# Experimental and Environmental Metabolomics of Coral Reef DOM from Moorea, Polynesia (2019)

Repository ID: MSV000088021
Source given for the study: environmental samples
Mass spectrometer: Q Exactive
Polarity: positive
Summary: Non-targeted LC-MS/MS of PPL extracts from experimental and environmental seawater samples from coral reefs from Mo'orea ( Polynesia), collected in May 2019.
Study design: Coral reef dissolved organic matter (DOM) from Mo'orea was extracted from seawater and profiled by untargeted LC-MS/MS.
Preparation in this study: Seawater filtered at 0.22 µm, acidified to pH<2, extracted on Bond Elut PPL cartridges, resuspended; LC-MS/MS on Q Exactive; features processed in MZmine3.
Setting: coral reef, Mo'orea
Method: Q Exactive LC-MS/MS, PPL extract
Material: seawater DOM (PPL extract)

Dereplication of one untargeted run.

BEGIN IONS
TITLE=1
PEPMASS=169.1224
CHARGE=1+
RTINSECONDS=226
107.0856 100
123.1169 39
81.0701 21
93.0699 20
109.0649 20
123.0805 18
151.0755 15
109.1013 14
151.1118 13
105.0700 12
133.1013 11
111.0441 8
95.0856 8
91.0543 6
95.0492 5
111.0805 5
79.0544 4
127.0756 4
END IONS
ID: The ion is C10H17O2+. Estimated probability 1.00.
Peak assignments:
  m/z 79.0544 C6H7+ (C4H10O2 lost)
  m/z 81.0701 C6H9+ (C4H8O2 lost)
  m/z 91.0543 C7H7+ (C3H10O2 lost)
  m/z 93.0699 C7H9+ (C3H8O2 lost)
  m/z 95.0492 C6H7O+ (C4H10O lost)
  m/z 95.0856 C7H11+ (C3H6O2 lost)
  m/z 105.0700 C8H9+ (C2H8O2 lost)
  m/z 107.0856 C8H11+ (C2H6O2 lost)
  m/z 109.0649 C7H9O+ (C3H8O lost)
  m/z 109.1013 C8H13+ (C2H4O2 lost)
  m/z 111.0441 C6H7O2+ (C4H10 lost)
  m/z 111.0805 C7H11O+ (C3H6O lost)
  m/z 123.0805 C8H11O+ (C2H6O lost)
  m/z 123.1169 C9H15+ (CH2O2 lost)
  m/z 127.0756 C7H11O2+ (C3H6 lost)
  m/z 133.1013 C10H13+ (2 H2O lost)
  m/z 151.1118 C10H15O+ (H2O lost)

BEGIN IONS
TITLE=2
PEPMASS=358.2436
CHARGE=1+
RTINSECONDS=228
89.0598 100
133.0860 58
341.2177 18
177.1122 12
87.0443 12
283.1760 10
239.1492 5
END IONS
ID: Likely formula C15H32O8 ([M+NH4]+, ion C15H36NO8+). Likely class: Organooxygen compounds. Estimated probability 1.00.
Chance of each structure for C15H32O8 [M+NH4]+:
  0.30 COCCOCCOCCOCCOCCOCCOCCO
  0.19 OCCCOCCOCCOCCOCCOCCOCCO
  0.17 CC(O)COCCOCCOCCOCCOCCOCCO
  0.03 CC(CO)OCCOCCOCCOCCOCCOCCO (in silico)
  0.31 none of these
Peak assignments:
  m/z 87.0443 C4H7O2+
  m/z 89.0598 C4H9O2+
  m/z 133.0860 C6H13O3+
  m/z 177.1122 C8H17O4+
  m/z 239.1492 C10H23O6+
  m/z 283.1760 C12H27O7+ (C3H9NO lost)
  m/z 341.2177 C15H33O8+ (NH3 lost)

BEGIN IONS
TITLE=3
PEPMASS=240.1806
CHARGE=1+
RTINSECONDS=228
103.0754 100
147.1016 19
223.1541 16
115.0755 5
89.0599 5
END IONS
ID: Best structure, with high confidence: Tetraglyme, COCCOCCOCCOCCOC (C10H22O5, [M+NH4]+). Likely class: Organooxygen compounds. Estimated probability 0.95.
Chance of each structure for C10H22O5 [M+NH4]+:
  0.95 Tetraglyme, COCCOCCOCCOCCOC
  0.05 none of these
Peak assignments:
  m/z 89.0599 C4H9O2+
  m/z 103.0754 C5H11O2+
  m/z 115.0755 C6H11O2+
  m/z 147.1016 C7H15O3+ (C3H11NO2 lost)
  m/z 223.1541 C10H23O5+ (NH3 lost)

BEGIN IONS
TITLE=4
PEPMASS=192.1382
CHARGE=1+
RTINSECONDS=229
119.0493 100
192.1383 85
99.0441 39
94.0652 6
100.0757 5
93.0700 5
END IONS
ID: The ion is C12H18NO+. Likely class: Benzene and substituted derivatives. Estimated probability 1.00.
Peak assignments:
  m/z 93.0700 C7H9+ (C5H9NO lost)
  m/z 94.0652 C6H8N+ (C6H10O lost)
  m/z 100.0757 C5H10NO+ (C7H8 lost)
  m/z 119.0493 C8H7O+ (C4H11N lost)
  m/z 192.1383 C12H18NO+ precursor

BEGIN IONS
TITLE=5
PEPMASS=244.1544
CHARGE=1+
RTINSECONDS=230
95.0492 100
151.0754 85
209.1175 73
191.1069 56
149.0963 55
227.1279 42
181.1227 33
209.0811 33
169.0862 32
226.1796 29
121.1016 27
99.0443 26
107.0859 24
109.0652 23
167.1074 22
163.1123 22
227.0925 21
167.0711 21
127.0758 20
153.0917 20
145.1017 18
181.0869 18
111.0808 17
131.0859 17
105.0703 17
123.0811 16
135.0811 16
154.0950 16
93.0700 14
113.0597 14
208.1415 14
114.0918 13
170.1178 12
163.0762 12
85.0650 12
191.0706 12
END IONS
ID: The ion is C12H22NO4+. Estimated probability 1.00.
Peak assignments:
  m/z 85.0650 C5H9O+
  m/z 93.0700 C7H9+
  m/z 95.0492 C6H7O+
  m/z 99.0443 C5H7O2+
  m/z 105.0703 C8H9+
  m/z 107.0859 C8H11+
  m/z 109.0652 C7H9O+
  m/z 111.0808 C7H11O+
  m/z 113.0597 C6H9O2+
  m/z 123.0811 C8H11O+
  m/z 127.0758 C7H11O2+
  m/z 131.0859 C10H11+
  m/z 135.0811 C9H11O+
  m/z 145.1017 C11H13+ (CH9NO4 lost)
  m/z 149.0963 C10H13O+ (C2H9NO3 lost)
  m/z 151.0754 C9H11O2+ (C3H11NO2 lost)
  m/z 153.0917 C9H13O2+ (C3H9NO2 lost)
  m/z 163.0762 C10H11O2+ (C2H11NO2 lost)
  m/z 163.1123 C11H15O+ (CH7NO3 lost)
  m/z 167.0711 C9H11O3+ (C3H11NO lost)
  m/z 167.1074 C10H15O2+ (C2H7NO2 lost)
  m/z 169.0862 C9H13O3+ (C3H9NO lost)
  m/z 170.1178 C9H16NO2+ (C3H6O2 lost)
  m/z 181.0869 C10H13O3+ (C2H9NO lost)
  m/z 181.1227 C11H17O2+ (CH5NO2 lost)
  m/z 191.1069 C12H15O2+ (2 H2O + NH3 lost)
  m/z 209.1175 C12H17O3+ (H2O + NH3 lost)
  m/z 227.1279 C12H19O4+ (NH3 lost)

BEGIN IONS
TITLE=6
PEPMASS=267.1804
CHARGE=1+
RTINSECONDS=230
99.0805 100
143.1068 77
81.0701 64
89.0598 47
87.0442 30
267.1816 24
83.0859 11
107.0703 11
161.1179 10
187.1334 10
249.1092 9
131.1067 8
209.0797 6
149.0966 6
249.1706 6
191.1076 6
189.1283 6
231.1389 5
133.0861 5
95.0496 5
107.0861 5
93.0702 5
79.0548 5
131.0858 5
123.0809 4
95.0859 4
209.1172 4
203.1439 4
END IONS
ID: Likely formula C12H26O6 ([M+H]+, ion C12H27O6+). Likely class: Organooxygen compounds. Estimated probability 0.96.
Peak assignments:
  m/z 79.0548 C6H7+
  m/z 81.0701 C6H9+
  m/z 83.0859 C6H11+
  m/z 87.0442 C4H7O2+
  m/z 89.0598 C4H9O2+
  m/z 93.0702 C7H9+
  m/z 95.0496 C6H7O+
  m/z 95.0859 C7H11+
  m/z 99.0805 C6H11O+
  m/z 107.0703 C4H11O3+
  m/z 107.0861 C8H11+
  m/z 123.0809 C8H11O+
  m/z 131.0858 C10H11+
  m/z 131.1067 C7H15O2+
  m/z 133.0861 C6H13O3+
  m/z 143.1068 C8H15O2+
  m/z 149.0966 C10H13O+
  m/z 161.1179 C8H17O3+
  m/z 187.1334 C10H19O3+ (C2H8O3 lost)
  m/z 249.1706 C12H25O5+ (H2O lost)
  m/z 267.1816 C12H27O6+ precursor

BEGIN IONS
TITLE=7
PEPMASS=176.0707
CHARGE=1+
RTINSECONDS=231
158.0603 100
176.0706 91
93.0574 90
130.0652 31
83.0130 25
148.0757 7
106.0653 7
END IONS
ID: Likely formula C10H9NO2 ([M+H]+, ion C10H10NO2+). Estimated probability 0.86.
Peak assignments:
  m/z 83.0130 C4H3O2+ (C6H7N lost)
  m/z 93.0574 C6H7N+•
  m/z 106.0653 C7H8N+ (C3H2O2 lost)
  m/z 130.0652 C9H8N+ (CH2O2 lost)
  m/z 148.0757 C9H10NO+ (CO lost)
  m/z 158.0603 C10H8NO+ (H2O lost)
  m/z 176.0706 C10H10NO2+ precursor

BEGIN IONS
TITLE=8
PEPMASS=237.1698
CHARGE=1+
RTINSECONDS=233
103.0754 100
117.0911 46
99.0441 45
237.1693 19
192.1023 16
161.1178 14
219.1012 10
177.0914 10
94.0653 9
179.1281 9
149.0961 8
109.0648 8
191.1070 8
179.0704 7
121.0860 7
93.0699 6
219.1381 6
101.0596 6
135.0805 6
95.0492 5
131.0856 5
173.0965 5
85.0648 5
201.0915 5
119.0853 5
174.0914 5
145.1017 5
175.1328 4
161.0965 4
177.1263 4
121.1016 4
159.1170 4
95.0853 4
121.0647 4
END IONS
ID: Likely formula C11H24O5 ([M+H]+, ion C11H25O5+). Likely class: Organooxygen compounds. Estimated probability 0.95.
Peak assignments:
  m/z 85.0648 C5H9O+
  m/z 93.0699 C7H9+
  m/z 95.0492 C6H7O+
  m/z 95.0853 C7H11+
  m/z 99.0441 C5H7O2+
  m/z 101.0596 C5H9O2+
  m/z 103.0754 C5H11O2+
  m/z 109.0648 C7H9O+
  m/z 117.0911 C6H13O2+
  m/z 119.0853 C9H11+
  m/z 121.0647 C8H9O+
  m/z 135.0805 C9H11O+
  m/z 149.0961 C10H13O+ (CH12O4 lost)
  m/z 161.1178 C8H17O3+ (C3H8O2 lost)
  m/z 175.1328 C9H19O3+ (C2H6O2 lost)
  m/z 179.1281 C8H19O4+ (C3H6O lost)
  m/z 237.1693 C11H25O5+ precursor

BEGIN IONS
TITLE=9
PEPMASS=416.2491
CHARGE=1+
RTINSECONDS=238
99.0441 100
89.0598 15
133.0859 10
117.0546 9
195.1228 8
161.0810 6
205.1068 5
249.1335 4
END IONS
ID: Likely formula C17H34O10 ([M+NH4]+, ion C17H38NO10+). Likely class: Carboxylic acids and derivatives. Estimated probability 0.91.
Chance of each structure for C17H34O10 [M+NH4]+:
  0.26 O=C(O)CCOCCOCCOCCOCCOCCOCCOCCO
  0.05 O=C(CCOCCOCCOCCOCCOCCOCCO)OCCO (in silico)
  0.03 O=C(CCOCCOCCOCCOCCO)OCCOCCOCCO (in silico)
  0.66 none of these
Peak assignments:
  m/z 89.0598 C4H9O2+
  m/z 99.0441 C5H7O2+
  m/z 117.0546 C5H9O3+
  m/z 133.0859 C6H13O3+
  m/z 161.0810 C7H13O4+
  m/z 195.1228 C8H19O5+
  m/z 205.1068 C9H17O5+

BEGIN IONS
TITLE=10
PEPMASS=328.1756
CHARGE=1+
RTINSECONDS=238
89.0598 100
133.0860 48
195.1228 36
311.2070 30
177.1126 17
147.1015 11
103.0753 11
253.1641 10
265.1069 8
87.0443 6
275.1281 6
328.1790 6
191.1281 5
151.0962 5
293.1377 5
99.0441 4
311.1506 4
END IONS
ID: Likely formula C16H22O6 ([M+NH4]+, ion C16H26NO6+). Estimated probability 0.98.
Peak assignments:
  m/z 87.0443 C4H7O2+
  m/z 89.0598 C4H9O2+
  m/z 99.0441 C5H7O2+
  m/z 103.0753 C5H11O2+
  m/z 133.0860 C6H13O3+
  m/z 147.1015 C7H15O3+
  m/z 151.0962 C6H15O4+
  m/z 177.1126 C8H17O4+
  m/z 191.1281 C9H19O4+
  m/z 195.1228 C8H19O5+
  m/z 265.1069 C14H17O5+ (C2H9NO lost)
  m/z 275.1281 C16H19O4+ (2 H2O + NH3 lost)
  m/z 293.1377 C16H21O5+ (H2O + NH3 lost)
  m/z 328.1790 C16H26NO6+ precursor

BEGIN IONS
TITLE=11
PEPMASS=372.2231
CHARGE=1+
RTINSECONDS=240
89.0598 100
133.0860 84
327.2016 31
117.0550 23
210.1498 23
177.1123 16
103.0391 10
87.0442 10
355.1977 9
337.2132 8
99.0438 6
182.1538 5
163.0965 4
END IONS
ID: The ion is C15H34NO9+. Likely class: Carboxylic acids and derivatives. Estimated probability 0.97.
Peak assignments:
  m/z 87.0442 C4H7O2+
  m/z 89.0598 C4H9O2+
  m/z 99.0438 C5H7O2+
  m/z 103.0391 C4H7O3+
  m/z 117.0550 C5H9O3+
  m/z 133.0860 C6H13O3+
  m/z 163.0965 C7H15O4+
  m/z 177.1123 C8H17O4+
  m/z 182.1538 C11H20NO+
  m/z 210.1498 C12H20NO2+
  m/z 327.2016 C14H31O8+ (CH3NO lost)

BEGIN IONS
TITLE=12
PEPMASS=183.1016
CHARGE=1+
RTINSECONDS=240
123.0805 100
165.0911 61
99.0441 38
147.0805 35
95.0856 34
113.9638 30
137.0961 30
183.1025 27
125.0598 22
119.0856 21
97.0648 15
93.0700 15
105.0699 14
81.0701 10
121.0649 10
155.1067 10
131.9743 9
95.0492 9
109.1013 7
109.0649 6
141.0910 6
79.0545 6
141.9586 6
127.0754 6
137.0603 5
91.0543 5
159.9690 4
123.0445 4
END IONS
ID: The ion is C10H15O3+. Estimated probability 1.00.
Peak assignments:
  m/z 79.0545 C6H7+
  m/z 81.0701 C6H9+
  m/z 91.0543 C7H7+ (C3H8O3 lost)
  m/z 93.0700 C7H9+ (C3H6O3 lost)
  m/z 95.0492 C6H7O+ (C4H8O2 lost)
  m/z 95.0856 C7H11+ (C3H4O3 lost)
  m/z 97.0648 C6H9O+ (C4H6O2 lost)
  m/z 99.0441 C5H7O2+ (C5H8O lost)
  m/z 105.0699 C8H9+ (C2H6O3 lost)
  m/z 109.0649 C7H9O+ (C3H6O2 lost)
  m/z 109.1013 C8H13+ (C2H2O3 lost)
  m/z 119.0856 C9H11+ (CH2O2 + H2O lost)
  m/z 121.0649 C8H9O+ (C2H6O2 lost)
  m/z 123.0445 C7H7O2+ (C3H8O lost)
  m/z 123.0805 C8H11O+ (C2H4O2 lost)
  m/z 125.0598 C7H9O2+ (C3H6O lost)
  m/z 127.0754 C7H11O2+ (C3H4O lost)
  m/z 137.0603 C8H9O2+ (C2H6O lost)
  m/z 137.0961 C9H13O+ (CH2O2 lost)
  m/z 141.0910 C8H13O2+ (C2H2O lost)
  m/z 147.0805 C10H11O+ (2 H2O lost)
  m/z 155.1067 C9H15O2+ (CO lost)
  m/z 165.0911 C10H13O2+ (H2O lost)
  m/z 183.1025 C10H15O3+ precursor

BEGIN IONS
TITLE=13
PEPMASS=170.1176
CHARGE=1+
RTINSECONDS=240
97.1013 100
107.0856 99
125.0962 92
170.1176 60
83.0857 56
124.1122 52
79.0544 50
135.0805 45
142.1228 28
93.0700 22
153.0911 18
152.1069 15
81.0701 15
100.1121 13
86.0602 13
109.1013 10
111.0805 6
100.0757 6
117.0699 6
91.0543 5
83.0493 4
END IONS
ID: The ion is C9H16NO2+. Estimated probability 1.00.
Peak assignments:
  m/z 79.0544 C6H7+ (C3H9NO2 lost)
  m/z 81.0701 C6H9+ (C3H7NO2 lost)
  m/z 83.0493 C5H7O+ (C4H9NO lost)
  m/z 83.0857 C6H11+ (C3H5NO2 lost)
  m/z 86.0602 C4H8NO+ (C5H8O lost)
  m/z 91.0543 C7H7+ (C2H9NO2 lost)
  m/z 93.0700 C7H9+ (C2H7NO2 lost)
  m/z 97.1013 C7H13+ (C2H3NO2 lost)
  m/z 100.0757 C5H10NO+ (C4H6O lost)
  m/z 100.1121 C6H14N+ (C3H2O2 lost)
  m/z 107.0856 C8H11+ (CH5NO2 lost)
  m/z 109.1013 C8H13+ (CH3NO2 lost)
  m/z 111.0805 C7H11O+ (C2H5NO lost)
  m/z 117.0699 C9H9+ (2 H2O + NH3 lost)
  m/z 124.1122 C8H14N+ (CH2O2 lost)
  m/z 125.0962 C8H13O+ (CH3NO lost)
  m/z 135.0805 C9H11O+ (H2O + NH3 lost)
  m/z 142.1228 C8H16NO+ (CO lost)
  m/z 152.1069 C9H14NO+ (H2O lost)
  m/z 153.0911 C9H13O2+ (NH3 lost)
  m/z 170.1176 C9H16NO2+ precursor

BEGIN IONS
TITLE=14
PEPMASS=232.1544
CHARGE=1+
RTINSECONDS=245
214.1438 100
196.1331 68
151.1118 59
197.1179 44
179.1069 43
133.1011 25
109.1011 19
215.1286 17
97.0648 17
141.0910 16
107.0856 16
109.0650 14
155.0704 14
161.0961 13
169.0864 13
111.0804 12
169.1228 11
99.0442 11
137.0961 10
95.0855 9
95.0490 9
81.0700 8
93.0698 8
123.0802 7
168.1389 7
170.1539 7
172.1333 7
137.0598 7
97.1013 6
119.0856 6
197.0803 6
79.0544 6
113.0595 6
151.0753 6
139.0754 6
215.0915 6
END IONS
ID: The ion is C11H22NO4+. Estimated probability 1.00.
Peak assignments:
  m/z 79.0544 C6H7+
  m/z 81.0700 C6H9+
  m/z 93.0698 C7H9+
  m/z 95.0490 C6H7O+
  m/z 95.0855 C7H11+
  m/z 97.0648 C6H9O+
  m/z 97.1013 C7H13+
  m/z 99.0442 C5H7O2+
  m/z 107.0856 C8H11+
  m/z 109.0650 C7H9O+
  m/z 109.1011 C8H13+
  m/z 111.0804 C7H11O+
  m/z 113.0595 C6H9O2+
  m/z 119.0856 C9H11+
  m/z 123.0802 C8H11O+
  m/z 133.1011 C10H13+ (CH9NO4 lost)
  m/z 137.0598 C8H9O2+ (C3H13NO2 lost)
  m/z 137.0961 C9H13O+ (C2H9NO3 lost)
  m/z 139.0754 C8H11O2+ (C3H11NO2 lost)
  m/z 141.0910 C8H13O2+ (C3H9NO2 lost)
  m/z 151.0753 C9H11O2+ (C2H11NO2 lost)
  m/z 151.1118 C10H15O+ (CH7NO3 lost)
  m/z 155.0704 C8H11O3+ (C3H11NO lost)
  m/z 161.0961 C11H13O+ (H9NO3 lost)
  m/z 168.1389 C10H18NO+ (CH2O2 + H2O lost)
  m/z 169.0864 C9H13O3+ (C2H9NO lost)
  m/z 169.1228 C10H17O2+ (CH5NO2 lost)
  m/z 170.1539 C10H20NO+ (CH2O3 lost)
  m/z 172.1333 C9H18NO2+ (C2H4O2 lost)
  m/z 179.1069 C11H15O2+ (2 H2O + NH3 lost)
  m/z 196.1331 C11H18NO2+ (2 H2O lost)
  m/z 197.1179 C11H17O3+ (H2O + NH3 lost)
  m/z 214.1438 C11H20NO3+ (H2O lost)
  m/z 215.1286 C11H19O4+ (NH3 lost)

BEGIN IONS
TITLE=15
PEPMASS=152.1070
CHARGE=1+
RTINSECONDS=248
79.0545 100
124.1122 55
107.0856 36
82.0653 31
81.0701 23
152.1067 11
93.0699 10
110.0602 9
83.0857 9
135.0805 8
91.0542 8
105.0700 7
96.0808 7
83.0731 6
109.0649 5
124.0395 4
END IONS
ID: The ion is C9H14NO+. Estimated probability 0.99.
Peak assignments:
  m/z 79.0545 C6H7+ (C3H7NO lost)
  m/z 81.0701 C6H9+ (C3H5NO lost)
  m/z 82.0653 C5H8N+ (C4H6O lost)
  m/z 83.0857 C6H11+ (C3H3NO lost)
  m/z 91.0542 C7H7+ (C2H7NO lost)
  m/z 93.0699 C7H9+ (C2H5NO lost)
  m/z 96.0808 C6H10N+ (C3H4O lost)
  m/z 105.0700 C8H9+ (CH5NO lost)
  m/z 107.0856 C8H11+ (CH3NO lost)
  m/z 109.0649 C7H9O+ (C2H5N lost)
  m/z 110.0602 C6H8NO+ (C3H6 lost)
  m/z 124.1122 C8H14N+ (CO lost)
  m/z 135.0805 C9H11O+ (NH3 lost)
  m/z 152.1067 C9H14NO+ precursor

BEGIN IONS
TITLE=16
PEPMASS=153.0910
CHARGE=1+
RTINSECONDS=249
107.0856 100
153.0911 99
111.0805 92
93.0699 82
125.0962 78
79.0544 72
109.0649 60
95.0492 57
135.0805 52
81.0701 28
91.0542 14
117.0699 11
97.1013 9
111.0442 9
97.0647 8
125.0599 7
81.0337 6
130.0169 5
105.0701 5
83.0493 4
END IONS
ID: The ion is C9H13O2+. Estimated probability 1.00.
Peak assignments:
  m/z 79.0544 C6H7+ (C3H6O2 lost)
  m/z 81.0337 C5H5O+ (C4H8O lost)
  m/z 81.0701 C6H9+ (C3H4O2 lost)
  m/z 83.0493 C5H7O+ (C4H6O lost)
  m/z 91.0542 C7H7+ (C2H6O2 lost)
  m/z 93.0699 C7H9+ (C2H4O2 lost)
  m/z 95.0492 C6H7O+ (C3H6O lost)
  m/z 97.0647 C6H9O+ (C3H4O lost)
  m/z 97.1013 C7H13+ (C2O2 lost)
  m/z 105.0701 C8H9+ (CH4O2 lost)
  m/z 107.0856 C8H11+ (CH2O2 lost)
  m/z 109.0649 C7H9O+ (C2H4O lost)
  m/z 111.0442 C6H7O2+ (C3H6 lost)
  m/z 111.0805 C7H11O+ (C2H2O lost)
  m/z 117.0699 C9H9+ (2 H2O lost)
  m/z 125.0599 C7H9O2+ (C2H4 lost)
  m/z 125.0962 C8H13O+ (CO lost)
  m/z 135.0805 C9H11O+ (H2O lost)
  m/z 153.0911 C9H13O2+ precursor

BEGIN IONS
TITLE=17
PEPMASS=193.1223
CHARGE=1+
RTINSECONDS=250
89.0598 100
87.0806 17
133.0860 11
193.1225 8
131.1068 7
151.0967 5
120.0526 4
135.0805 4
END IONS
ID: Likely formula C12H16O2 ([M+H]+, ion C12H17O2+). Estimated probability 0.90.
Chance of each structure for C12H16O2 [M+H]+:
  0.08 CC(=O)C=CC#CC1(O)CCCCC1 (in silico)
  0.04 [(1E,3E,5E)-3,7-dimethylocta-1,3,5,7-tetraenyl] acetate, C=C(C)C=CC=C(C)C=COC(C)=O
  0.88 none of these
Peak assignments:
  m/z 87.0806 C5H11O+
  m/z 135.0805 C9H11O+ (C3H6O lost)
  m/z 193.1225 C12H17O2+ precursor

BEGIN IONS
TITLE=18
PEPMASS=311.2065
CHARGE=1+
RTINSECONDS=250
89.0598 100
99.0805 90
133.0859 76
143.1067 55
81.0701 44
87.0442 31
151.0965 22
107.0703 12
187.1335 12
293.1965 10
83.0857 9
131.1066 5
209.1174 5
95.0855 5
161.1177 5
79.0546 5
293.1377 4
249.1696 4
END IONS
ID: Likely formula C14H30O7 ([M+H]+, ion C14H31O7+). Estimated probability 0.97.
Peak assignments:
  m/z 79.0546 C6H7+
  m/z 81.0701 C6H9+
  m/z 83.0857 C6H11+
  m/z 87.0442 C4H7O2+
  m/z 89.0598 C4H9O2+
  m/z 95.0855 C7H11+
  m/z 99.0805 C6H11O+
  m/z 107.0703 C4H11O3+
  m/z 131.1066 C7H15O2+
  m/z 133.0859 C6H13O3+
  m/z 143.1067 C8H15O2+
  m/z 151.0965 C6H15O4+
  m/z 161.1177 C8H17O3+
  m/z 209.1174 C12H17O3+
  m/z 249.1696 C12H25O5+ (C2H6O2 lost)
  m/z 293.1965 C14H29O6+ (H2O lost)
